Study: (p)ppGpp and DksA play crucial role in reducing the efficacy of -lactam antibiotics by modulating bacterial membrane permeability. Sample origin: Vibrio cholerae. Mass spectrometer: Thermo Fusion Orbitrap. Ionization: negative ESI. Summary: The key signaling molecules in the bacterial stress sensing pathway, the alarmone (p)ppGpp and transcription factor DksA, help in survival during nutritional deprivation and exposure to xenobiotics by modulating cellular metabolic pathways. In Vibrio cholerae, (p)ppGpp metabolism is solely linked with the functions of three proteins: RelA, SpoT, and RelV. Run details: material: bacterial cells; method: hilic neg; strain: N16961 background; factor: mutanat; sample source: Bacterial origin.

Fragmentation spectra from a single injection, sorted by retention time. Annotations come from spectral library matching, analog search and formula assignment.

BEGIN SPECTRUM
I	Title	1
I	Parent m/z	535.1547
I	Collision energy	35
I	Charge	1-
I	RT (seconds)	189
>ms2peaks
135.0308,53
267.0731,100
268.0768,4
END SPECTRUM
Composition C20H23N8O10-; not identified further. Class: Purine nucleosides.

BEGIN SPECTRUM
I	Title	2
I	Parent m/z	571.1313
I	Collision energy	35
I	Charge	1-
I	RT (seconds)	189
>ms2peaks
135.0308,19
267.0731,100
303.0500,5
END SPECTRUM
Composition C20H24ClN8O10-; not identified further. Another ion of the same compound would help confirm this.

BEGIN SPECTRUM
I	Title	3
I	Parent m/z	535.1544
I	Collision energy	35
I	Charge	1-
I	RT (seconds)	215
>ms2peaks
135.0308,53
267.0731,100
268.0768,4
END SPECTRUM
Composition C20H23N8O10-; not identified further. Class: Purine nucleosides.

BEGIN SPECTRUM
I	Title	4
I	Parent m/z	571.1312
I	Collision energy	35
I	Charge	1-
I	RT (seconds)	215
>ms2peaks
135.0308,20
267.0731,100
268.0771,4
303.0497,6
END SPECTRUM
Composition C20H24ClN8O10-; not identified further. Another ion of the same compound would help confirm this.

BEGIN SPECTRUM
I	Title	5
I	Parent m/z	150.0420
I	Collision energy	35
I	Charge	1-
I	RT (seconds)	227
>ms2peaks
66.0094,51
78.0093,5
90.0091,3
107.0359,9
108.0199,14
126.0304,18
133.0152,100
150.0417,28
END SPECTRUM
[M-H]- of guanine (C5H5N5O); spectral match. Nc1nc2nc[nH]c2c(=O)[nH]1

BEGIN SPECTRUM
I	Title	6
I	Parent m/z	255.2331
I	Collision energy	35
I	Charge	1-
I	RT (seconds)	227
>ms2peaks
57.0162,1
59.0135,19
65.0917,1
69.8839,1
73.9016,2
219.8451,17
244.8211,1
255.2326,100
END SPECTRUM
Composition C16H31O2-; not identified further.
Possible structures for C16H32O2 [M-H]- (probability): 13% Tetradecyl acetate, CCCCCCCCCCCCCCOC(C)=O; 5% tetradecan-2-yl acetate, CCCCCCCCCCCCC(C)OC(C)=O; 4% tetradecan-6-yl acetate, CCCCCCCCC(CCCCC)OC(C)=O; 3% tetradecan-7-yl acetate, CCCCCCCC(CCCCCC)OC(C)=O; 75% none of these

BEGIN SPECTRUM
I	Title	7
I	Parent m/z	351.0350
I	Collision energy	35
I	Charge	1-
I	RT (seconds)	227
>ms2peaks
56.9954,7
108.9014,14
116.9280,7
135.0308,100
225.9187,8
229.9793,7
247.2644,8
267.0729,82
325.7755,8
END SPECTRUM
No annotation.

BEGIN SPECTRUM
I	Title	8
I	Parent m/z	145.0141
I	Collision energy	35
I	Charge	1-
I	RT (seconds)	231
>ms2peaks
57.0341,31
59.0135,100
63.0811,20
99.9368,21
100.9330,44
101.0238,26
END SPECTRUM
Composition C5H5O5-; not identified further.

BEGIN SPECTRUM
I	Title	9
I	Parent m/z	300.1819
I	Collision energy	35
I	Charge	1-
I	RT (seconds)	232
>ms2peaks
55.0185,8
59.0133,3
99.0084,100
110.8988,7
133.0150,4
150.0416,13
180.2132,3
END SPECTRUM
Ion C15H26NO5-, likely [M-H]- of C15H27NO5; structure open.

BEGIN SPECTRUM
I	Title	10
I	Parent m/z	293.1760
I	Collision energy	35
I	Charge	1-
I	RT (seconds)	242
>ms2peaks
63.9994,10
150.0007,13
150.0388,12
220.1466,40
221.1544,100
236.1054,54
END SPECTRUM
Composition C17H25O4-; not identified further.

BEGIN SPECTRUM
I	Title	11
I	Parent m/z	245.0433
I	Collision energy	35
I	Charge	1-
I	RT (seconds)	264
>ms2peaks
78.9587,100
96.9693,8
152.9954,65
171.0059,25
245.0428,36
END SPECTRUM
Composition C6H14O8P-; not identified further.

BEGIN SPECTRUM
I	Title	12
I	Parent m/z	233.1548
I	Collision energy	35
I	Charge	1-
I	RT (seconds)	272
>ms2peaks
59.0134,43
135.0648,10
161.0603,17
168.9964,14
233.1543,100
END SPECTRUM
Composition C15H21O2-; not identified further.

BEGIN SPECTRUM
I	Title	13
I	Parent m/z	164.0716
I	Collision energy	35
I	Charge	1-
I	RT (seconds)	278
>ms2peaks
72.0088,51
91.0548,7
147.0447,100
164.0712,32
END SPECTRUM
Best structure, with high confidence: Phenylalanine, NC(Cc1ccccc1)C(=O)O (C9H11NO2, [M-H]-).
Possible structures for C9H11NO2 [M-H]- (probability): 97% Phenylalanine, NC(Cc1ccccc1)C(=O)O; 3% none of these

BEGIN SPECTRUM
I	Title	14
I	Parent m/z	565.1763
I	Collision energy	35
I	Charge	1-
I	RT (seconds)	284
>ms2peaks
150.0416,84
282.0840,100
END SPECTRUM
Composition C20H25N10O10-; not identified further.

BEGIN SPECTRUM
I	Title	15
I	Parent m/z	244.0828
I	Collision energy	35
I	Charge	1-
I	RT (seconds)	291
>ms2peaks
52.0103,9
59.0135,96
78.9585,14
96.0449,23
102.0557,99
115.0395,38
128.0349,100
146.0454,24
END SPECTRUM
Composition C10H14NO6-; not identified further.

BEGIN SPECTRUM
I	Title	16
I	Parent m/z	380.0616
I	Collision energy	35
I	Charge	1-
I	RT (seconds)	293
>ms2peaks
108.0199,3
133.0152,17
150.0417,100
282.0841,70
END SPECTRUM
Best formula C10H16N5O9P as [M-H]-; not identified further.

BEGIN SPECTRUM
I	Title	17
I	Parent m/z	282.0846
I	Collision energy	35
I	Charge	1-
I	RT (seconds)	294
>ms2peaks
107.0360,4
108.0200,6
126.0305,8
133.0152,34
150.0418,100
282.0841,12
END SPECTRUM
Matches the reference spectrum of Guanosine. Formula C10H13N5O5, ion [M-H]-, structure Nc1nc(=O)c2ncn(C3OC(CO)C(O)C3O)c2[nH]1. Possibly an in-source product of 16.

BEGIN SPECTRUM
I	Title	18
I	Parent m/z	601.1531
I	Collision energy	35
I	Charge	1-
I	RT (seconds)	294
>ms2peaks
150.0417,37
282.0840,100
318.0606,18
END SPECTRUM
Composition C20H26ClN10O10-; not identified further. Another ion of the same compound would help confirm this.

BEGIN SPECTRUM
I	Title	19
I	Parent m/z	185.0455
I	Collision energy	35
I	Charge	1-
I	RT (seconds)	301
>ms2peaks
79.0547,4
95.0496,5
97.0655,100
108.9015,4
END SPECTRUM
Ion C8H9O5-, likely [M-H]- of C8H10O5; structure open.
Possible structures for C8H10O5 [M-H]- (probability): 10% 3-(2-hydroxy-4-methyl-5-oxo-2H-furan-3-yl)propanoic acid, CC1=C(CCC(=O)O)C(O)OC1=O; 90% none of these

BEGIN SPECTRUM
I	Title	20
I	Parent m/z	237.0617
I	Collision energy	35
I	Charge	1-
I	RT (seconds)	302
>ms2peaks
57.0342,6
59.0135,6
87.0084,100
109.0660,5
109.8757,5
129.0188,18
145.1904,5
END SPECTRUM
Composition C8H13O8-; not identified further.

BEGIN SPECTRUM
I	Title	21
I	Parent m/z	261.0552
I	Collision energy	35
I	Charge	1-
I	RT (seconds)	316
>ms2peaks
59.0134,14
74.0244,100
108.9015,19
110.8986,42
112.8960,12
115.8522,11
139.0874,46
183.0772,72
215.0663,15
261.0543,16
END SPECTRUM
Ion C9H13N2O5S-, likely [M-H]- of C9H14N2O5S; structure open.
Possible structures for C9H14N2O5S [M-H]- (probability): 13% O=C(O)CNC(=O)C1CCSCC(C(=O)O)N1 (in silico); 4% O=C(O)C(CS)NC(=O)C1CCCN1C(=O)O (in silico); 83% none of these

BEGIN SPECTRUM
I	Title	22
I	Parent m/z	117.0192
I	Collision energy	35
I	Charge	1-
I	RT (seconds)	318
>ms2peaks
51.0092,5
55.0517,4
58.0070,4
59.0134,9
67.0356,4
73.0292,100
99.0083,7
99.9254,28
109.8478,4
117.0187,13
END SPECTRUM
Composition C4H5O4-; not identified further.

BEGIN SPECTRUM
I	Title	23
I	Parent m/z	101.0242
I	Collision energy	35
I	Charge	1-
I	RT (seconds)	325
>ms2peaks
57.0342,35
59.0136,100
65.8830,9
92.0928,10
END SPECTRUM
Composition C4H5O3-; not identified further. Possibly formed in the source.

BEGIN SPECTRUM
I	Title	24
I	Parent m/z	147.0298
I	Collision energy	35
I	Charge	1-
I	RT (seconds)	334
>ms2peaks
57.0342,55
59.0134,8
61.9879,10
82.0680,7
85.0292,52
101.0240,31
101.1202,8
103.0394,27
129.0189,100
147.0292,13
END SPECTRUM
Neutral formula C5H8O5 ([M-H]-); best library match 2-Hydroxyglutaric acid, SMILES O=C(O)CCC(O)C(=O)O. Alternative with the same formula: 3-Hydroxyglutaric acid (O=C(O)CC(O)CC(=O)O).

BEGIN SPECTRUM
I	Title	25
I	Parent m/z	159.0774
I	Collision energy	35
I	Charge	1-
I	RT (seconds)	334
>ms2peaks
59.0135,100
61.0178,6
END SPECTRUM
Composition C6H11N2O3-; not identified further.

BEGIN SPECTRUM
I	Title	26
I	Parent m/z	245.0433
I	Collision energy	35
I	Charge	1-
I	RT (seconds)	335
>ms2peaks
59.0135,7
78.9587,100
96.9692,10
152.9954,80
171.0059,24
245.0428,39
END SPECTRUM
Composition C6H14O8P-; not identified further.

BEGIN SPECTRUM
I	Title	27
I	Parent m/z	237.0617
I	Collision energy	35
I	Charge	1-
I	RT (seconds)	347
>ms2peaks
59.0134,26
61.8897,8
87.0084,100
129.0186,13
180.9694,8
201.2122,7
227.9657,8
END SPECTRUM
Composition C8H13O8-; not identified further.
Possible structures for C8H14O8 [M-H]- (probability): 31% 3-Deoxy-manno-oct-2-ulosonic acid, O=C(O)C1(O)CC(O)C(O)C(C(O)CO)O1; 25% O=C(O)C(=O)CC(O)C(O)C(O)C(O)CO; 44% none of these

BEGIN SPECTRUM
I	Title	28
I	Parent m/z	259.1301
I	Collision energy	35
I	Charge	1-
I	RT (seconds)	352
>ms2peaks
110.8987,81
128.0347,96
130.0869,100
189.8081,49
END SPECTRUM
Composition C11H19N2O5-; not identified further. Class: Carboxylic acids and derivatives.

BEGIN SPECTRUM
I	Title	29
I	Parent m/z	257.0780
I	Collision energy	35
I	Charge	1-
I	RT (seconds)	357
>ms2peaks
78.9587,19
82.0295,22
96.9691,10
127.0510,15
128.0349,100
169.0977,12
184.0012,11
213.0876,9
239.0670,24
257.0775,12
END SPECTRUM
Composition C10H13N2O6-; not identified further.

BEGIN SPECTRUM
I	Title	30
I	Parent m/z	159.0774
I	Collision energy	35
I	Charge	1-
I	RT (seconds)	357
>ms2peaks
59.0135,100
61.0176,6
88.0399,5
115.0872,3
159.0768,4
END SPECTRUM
Composition C6H11N2O3-; not identified further.

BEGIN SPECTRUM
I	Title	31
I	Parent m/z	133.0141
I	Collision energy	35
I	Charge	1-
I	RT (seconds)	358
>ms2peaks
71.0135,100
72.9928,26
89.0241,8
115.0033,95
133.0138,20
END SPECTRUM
Composition C4H5O5-; not identified further.

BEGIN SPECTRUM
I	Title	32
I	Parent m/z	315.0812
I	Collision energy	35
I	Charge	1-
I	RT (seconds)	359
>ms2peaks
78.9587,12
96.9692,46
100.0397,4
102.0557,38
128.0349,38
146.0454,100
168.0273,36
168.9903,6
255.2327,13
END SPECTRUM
Composition C10H16N2NaO8-; not identified further. Another ion of the same compound would help confirm this.

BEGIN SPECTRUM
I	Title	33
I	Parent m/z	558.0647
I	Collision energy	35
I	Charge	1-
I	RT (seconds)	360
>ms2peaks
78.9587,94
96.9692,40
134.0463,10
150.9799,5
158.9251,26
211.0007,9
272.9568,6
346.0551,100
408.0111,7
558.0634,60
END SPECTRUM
Level 2: Adenosine 5'-diphosphoribose | C15H23N5O14P2 | [M-H]- | Nc1ncnc2c1ncn2C1OC(COP(=O)(O)OP(=O)(O)OCC2OC(O)C(O)C2O)C(O)C1O Could also be Nc1ncnc2c1ncn2C1OC(COP(=O)(O)OP(=O)(O)OCC(O)C(O)C(O)C=O)C(O)C1O.

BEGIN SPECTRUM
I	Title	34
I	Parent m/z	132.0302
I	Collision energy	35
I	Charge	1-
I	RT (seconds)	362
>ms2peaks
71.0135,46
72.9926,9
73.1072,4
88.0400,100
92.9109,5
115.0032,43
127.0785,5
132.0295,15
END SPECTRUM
Best structure, with high confidence: Aspartic acid, NC(CC(=O)O)C(=O)O (C4H7NO4, [M-H]-). Class: Carboxylic acids and derivatives.
Possible structures for C4H7NO4 [M-H]- (probability): 93% Aspartic acid, NC(CC(=O)O)C(=O)O; 7% none of these

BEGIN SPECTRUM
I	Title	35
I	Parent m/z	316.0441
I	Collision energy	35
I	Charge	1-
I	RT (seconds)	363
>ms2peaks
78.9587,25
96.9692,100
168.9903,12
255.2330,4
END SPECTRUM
Ion C8H15NO10P-, likely [M-H]- of C8H16NO10P; structure open.

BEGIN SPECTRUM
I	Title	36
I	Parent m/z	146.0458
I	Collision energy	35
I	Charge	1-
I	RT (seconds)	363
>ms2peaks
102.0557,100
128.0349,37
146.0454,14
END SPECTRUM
Composition C5H8NO4-; not identified further. Class: Carboxylic acids and derivatives.

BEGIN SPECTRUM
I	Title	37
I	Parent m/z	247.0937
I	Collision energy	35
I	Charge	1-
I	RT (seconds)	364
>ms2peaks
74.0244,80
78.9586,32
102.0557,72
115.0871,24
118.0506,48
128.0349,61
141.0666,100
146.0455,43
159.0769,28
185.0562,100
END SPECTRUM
Ion C9H15N2O6-, likely [M-H]- of C9H16N2O6; structure open. Class: Carboxylic acids and derivatives.
Possible structures for C9H16N2O6 [M-H]- (probability): 18% Thr-Glu, CC(O)C(N)C(=O)NC(CCC(=O)O)C(=O)O; 12% Glu-Thr, CC(O)C(NC(=O)C(N)CCC(=O)O)C(=O)O; 70% none of these

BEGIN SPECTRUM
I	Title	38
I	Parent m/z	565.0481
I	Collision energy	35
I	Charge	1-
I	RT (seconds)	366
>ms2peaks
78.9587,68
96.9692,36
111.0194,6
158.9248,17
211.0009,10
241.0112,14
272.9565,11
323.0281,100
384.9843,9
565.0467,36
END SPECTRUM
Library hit: Uridine diphosphate glucose; C15H24N2O17P2; [M-H]-; O=c1nc(O)ccn1C1OC(COP(=O)(O)OP(=O)(O)OC2OC(CO)C(O)C(O)C2O)C(O)C1O. No standard was run, so an isomer is possible.
